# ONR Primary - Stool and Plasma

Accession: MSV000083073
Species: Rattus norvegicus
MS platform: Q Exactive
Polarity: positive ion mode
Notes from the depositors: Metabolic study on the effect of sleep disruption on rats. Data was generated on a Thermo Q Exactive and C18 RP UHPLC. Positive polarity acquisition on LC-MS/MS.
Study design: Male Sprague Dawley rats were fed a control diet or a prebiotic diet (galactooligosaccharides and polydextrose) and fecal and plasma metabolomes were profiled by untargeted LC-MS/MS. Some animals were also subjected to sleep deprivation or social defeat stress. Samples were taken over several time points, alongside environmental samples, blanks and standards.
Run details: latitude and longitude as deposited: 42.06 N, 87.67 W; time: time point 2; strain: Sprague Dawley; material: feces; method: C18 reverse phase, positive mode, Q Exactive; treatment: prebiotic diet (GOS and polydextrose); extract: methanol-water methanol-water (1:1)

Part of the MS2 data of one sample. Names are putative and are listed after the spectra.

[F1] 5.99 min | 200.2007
Very strong [50-100%] at m/z 200.2007 [C12H26NO+ precursor].
Medium [5-20%] at m/z 57.0706 [C4H9+]	74.0607 [C3H8NO+]	88.0762 [C4H10NO+]	102.0917 [C5H12NO+ (C7H14 lost)]	138.0620	145.1013.
Weak [0-5%] at m/z 74.0970 [C4H12N+]	81.0704 [C6H9+]	91.8984	105.0703	105.8791	116.1067 [C6H14NO+ (C6H12 lost)]	131.0859	157.0880	157.1009	159.1173	196.2151.
[F2] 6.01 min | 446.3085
Very strong [50-100%] at m/z 75.0269 [C3H7S+]	446.3080 [C27H44NO2S+ precursor].
Strong [20-50%] at m/z 92.0533 [C3H10NS+]	337.2514.
Medium [5-20%] at m/z 95.0859 [C7H11+]	109.1018 [C8H13+]	147.1171 [C11H15+]	149.0960 [C10H13O+]	174.0949 [C8H16NOS+]	213.1636 [C16H21+]	319.2427 [C24H31+]	398.3047 [C26H40NO2+ (CH4S lost)]	428.2964.
Weak [0-5%] at m/z 81.0704 [C6H9+]	107.0858 [C8H11+]	121.1015 [C9H13+]	133.1011 [C10H13+]	135.1168 [C10H15+]	159.1167 [C12H15+]	161.1327 [C12H17+]	173.1322 [C13H17+]	355.2651 [C24H35O2+ (C3H9NS lost)].
[F3] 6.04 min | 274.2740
Very strong [50-100%] at m/z 274.2735 [C16H36NO2+ precursor].
Medium [5-20%] at m/z 57.0706 [C4H9+]	81.0704 [C6H9+]	88.0763	95.0860 [C7H11+]	106.0867	119.0859	256.2627.
Weak [0-5%] at m/z 70.0655	93.0704 [C7H9+]	102.0917	105.0699	121.1011 [C9H13+]	131.0851	133.1009	136.8353	145.0639	149.0961	159.1173	161.1320	173.1324	211.1474.
[F4] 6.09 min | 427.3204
Very strong [50-100%] at m/z 149.0961 [C10H13O+].
Strong [20-50%] at m/z 81.0704 [C6H9+]	95.0860 [C7H11+]	109.1015 [C8H13+].
Medium [5-20%] at m/z 69.0704 [C5H9+]	83.0863 [C6H11+]	93.0701 [C7H9+]	107.0855 [C8H11+]	119.0856 [C9H11+]	121.1009 [C9H13+]	133.1012 [C10H13+]	135.1168 [C10H15+]	145.1017 [C11H13+]	149.1331 [C11H17+]	161.1320 [C12H17+]	173.1330 [C13H17+]	175.1479 [C13H19+]	189.1269 [C13H17O+]	215.1797 [C16H23+]	219.0997	253.1954 [C19H25+]	359.1580.
[F5] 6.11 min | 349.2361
Very strong [50-100%] at m/z 165.0909 [C10H13O2+].
Strong [20-50%] at m/z 349.2356 [C21H33O4+ precursor].
Medium [5-20%] at m/z 121.1011 [C9H13+]	166.0942.
Weak [0-5%] at m/z 81.0705	95.0859 [C7H11+]	95.8615	137.0960 [C9H13O+]	147.1166	175.1136	179.1433	301.2167	320.3654.
[F6] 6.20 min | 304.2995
Very strong [50-100%] at m/z 91.0547 [C7H7+]	304.2994 [C21H38N+ precursor].
Strong [20-50%] at m/z 212.2370 [C14H30N+ (C7H8 lost)].
Medium [5-20%] at m/z 58.0659 [C3H8N+]	95.0859 [C7H11+]	109.1015 [C8H13+].
Weak [0-5%] at m/z 62.8871	81.0702 [C6H9+]	92.0582	107.0860 [C8H11+]	119.0855 [C9H11+]	121.1018 [C9H13+]	144.8457	147.1168 [C11H15+]	176.8661	177.9269	180.1014	222.1998	224.1123.
[F7] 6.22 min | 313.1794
Very strong [50-100%] at m/z 185.0961 [C13H13O+]	313.1793 [C20H25O3+ precursor].
Strong [20-50%] at m/z 69.0705 [C5H9+]	81.0704 [C6H9+]	83.0861 [C6H11+]	95.0860 [C7H11+]	97.1014 [C7H13+]	109.1015 [C8H13+]	245.2256	263.2372.
Medium [5-20%] at m/z 57.0706 [C4H9+]	67.0549 [C5H7+]	107.0859 [C8H11+]	119.0855 [C9H11+]	121.1014 [C9H13+]	135.1167 [C10H15+]	145.1011 [C11H13+]	149.1322 [C11H17+]	163.1480 [C12H19+]	197.0960 [C14H13O+]	211.1117 [C15H15O+]	267.1733.
[F8] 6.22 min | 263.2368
Very strong [50-100%] at m/z 81.0705 [C6H9+]	245.2259 [C18H29+ (H2O lost)]	263.2367 [C18H31O+ precursor].
Strong [20-50%] at m/z 67.0550 [C5H7+]	95.0859 [C7H11+]	109.1015 [C8H13+]	133.1011 [C10H13+].
Medium [5-20%] at m/z 57.0706 [C4H9+]	69.0705 [C5H9+]	71.0861 [C5H11+]	93.0704 [C7H9+]	105.0702 [C8H9+]	107.0859 [C8H11+]	119.0857 [C9H11+]	121.1014 [C9H13+]	123.1170 [C9H15+]	135.1169 [C10H15+]	147.1170 [C11H15+]	149.1319 [C11H17+]	161.1324 [C12H17+]	163.1482 [C12H19+]	175.1485 [C13H19+ (C5H12O lost)].

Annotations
F1 (200.2007): C12H26NO+; most likely C12H25NO as [M+H]+. No structure assigned. Likely class: Fatty Acyls. (p = 0.92).
Candidates for C12H25NO [M+H]+, with the chance of each: Dodecanamide, CCCCCCCCCCCC(N)=O (38%); N,N-Dimethyldecanamide, CCCCCCCCCC(=O)N(C)C (6%); something else (56%)
F2 (446.3085): Best ion formula, uncertain: C27H44NO2S+. (p = 0.51).
Candidates for C27H45NO3S [M+H-H2O]+, with the chance of each: CSCCNC(=O)CCC(C)C1CCC2C3C(=O)CC4CC(O)CCC4(C)C3CCC12C (in silico) (14%); something else (86%)
F3 (274.2740): Ion formula C16H36NO2+; adduct and structure open. Likely class: Fatty Acyls.
F4 (427.3204): Ion formula C28H43O3+; adduct and structure open. (p = 1.00)
F5 (349.2361): Best ion formula, uncertain: C21H33O4+. (p = 0.54).
Candidates for C21H32O4 [M+H]+, with the chance of each: 7'-Carboxy-alpha-chromanol, Cc1c(C)c2c(c(C)c1O)CCC(C)(CCCC(C)CCC(=O)O)O2 (21%); something else (79%)
F6 (304.2995): [M]+ of C21H38N: Benzododecinium, CCCCCCCCCCCC[N+](C)(C)Cc1ccccc1, or an isomer much like it. Likely class: Benzene and substituted derivatives. (p = 0.93).
Candidates for C21H38N [M]+, with the chance of each: Benzododecinium, CCCCCCCCCCCC[N+](C)(C)Cc1ccccc1 (93%); something else (7%)
F7 (313.1794): Ion formula C20H25O3+; adduct and structure open. (p = 1.00)
F8 (263.2368): Ion formula C18H31O+; adduct and structure open. Likely class: Fatty Acyls. (p = 1.00)
